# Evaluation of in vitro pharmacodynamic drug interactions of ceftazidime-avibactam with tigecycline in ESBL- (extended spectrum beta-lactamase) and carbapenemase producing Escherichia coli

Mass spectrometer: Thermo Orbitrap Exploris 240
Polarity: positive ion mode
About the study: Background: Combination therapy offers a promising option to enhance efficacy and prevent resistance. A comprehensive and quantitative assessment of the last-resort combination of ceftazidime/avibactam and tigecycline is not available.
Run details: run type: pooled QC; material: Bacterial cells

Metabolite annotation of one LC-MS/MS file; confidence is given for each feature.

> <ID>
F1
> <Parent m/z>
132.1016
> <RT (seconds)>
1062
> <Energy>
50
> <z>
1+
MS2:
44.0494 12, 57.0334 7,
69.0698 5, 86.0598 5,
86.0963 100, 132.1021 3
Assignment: Level 3: C6H13NO2 | [M+H]+ | Leucine or isomer | C(C(C)C)C(N)C(=O)O The spectrum does not separate it from Norleucine (CCCCC(N)C(=O)O).
Peak assignments: 132.1021 = C6H14NO2+ (precursor) | 86.0963 = C5H12N+ | 69.0698 = C5H9+ | 44.0494 = C2H6N+

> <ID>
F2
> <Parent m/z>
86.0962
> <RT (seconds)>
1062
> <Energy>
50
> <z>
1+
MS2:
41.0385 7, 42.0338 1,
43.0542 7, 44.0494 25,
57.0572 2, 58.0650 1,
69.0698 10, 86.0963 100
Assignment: Composition C5H12N+; not identified further. May be an in-source fragment.
Peak assignments: 86.0963 = C5H12N+ (precursor) | 69.0698 = C5H9+ | 58.0650 = C3H8N+ | 44.0494 = C2H6N+ | 43.0542 = C3H7+ | 42.0338 = C2H4N+ | 41.0385 = C3H5+

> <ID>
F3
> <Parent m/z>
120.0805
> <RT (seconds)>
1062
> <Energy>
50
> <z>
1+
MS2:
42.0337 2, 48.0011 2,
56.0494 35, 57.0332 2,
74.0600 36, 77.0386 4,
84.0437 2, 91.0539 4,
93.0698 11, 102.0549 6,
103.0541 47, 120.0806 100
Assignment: Composition C8H10N+; not identified further. May be an in-source fragment.
Peak assignments: 120.0806 = C8H10N+ (precursor) | 103.0541 = C8H7+ | 93.0698 = C7H9+ | 91.0539 = C7H7+ | 77.0386 = C6H5+ | 56.0494 = C3H6N+ | 42.0337 = C2H4N+

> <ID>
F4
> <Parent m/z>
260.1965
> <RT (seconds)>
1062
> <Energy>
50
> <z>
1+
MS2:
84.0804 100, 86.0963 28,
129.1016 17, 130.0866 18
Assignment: Likely formula C12H25N3O3 ([M+H]+, ion C12H26N3O3+).
Peak assignments: 130.0866 = C6H12NO2+ | 129.1016 = C6H13N2O+ | 86.0963 = C5H12N+ | 84.0804 = C5H10N+

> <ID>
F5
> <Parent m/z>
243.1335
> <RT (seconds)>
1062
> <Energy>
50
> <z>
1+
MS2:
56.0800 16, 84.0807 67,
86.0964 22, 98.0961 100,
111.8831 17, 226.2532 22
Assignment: Composition C11H19N2O4+; not identified further.
Peak assignments: 98.0961 = C6H12N+ | 86.0964 = C5H12N+ | 84.0807 = C5H10N+

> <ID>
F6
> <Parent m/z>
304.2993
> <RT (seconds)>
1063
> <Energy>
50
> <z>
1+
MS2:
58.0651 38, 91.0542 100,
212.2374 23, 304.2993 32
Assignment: Composition C21H38N+; not identified further.
Peak assignments: 304.2993 = C21H38N+ (precursor) | 212.2374 = C14H30N+ | 91.0542 = C7H7+ | 58.0651 = C3H8N+

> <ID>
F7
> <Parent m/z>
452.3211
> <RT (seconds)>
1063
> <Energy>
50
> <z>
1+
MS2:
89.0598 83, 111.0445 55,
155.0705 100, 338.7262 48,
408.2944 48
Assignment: Composition C22H46NO8+; not identified further.
Peak assignments: 408.2944 = C20H42NO7+ | 155.0705 = C8H11O3+ | 111.0445 = C6H7O2+ | 89.0598 = C4H9O2+

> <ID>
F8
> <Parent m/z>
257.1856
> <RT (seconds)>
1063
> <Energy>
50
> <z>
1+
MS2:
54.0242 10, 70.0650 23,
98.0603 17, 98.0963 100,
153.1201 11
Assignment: Composition C13H25N2O3+; not identified further.
Peak assignments: 98.0963 = C6H12N+ | 98.0603 = C5H8NO+ | 70.0650 = C4H8N+
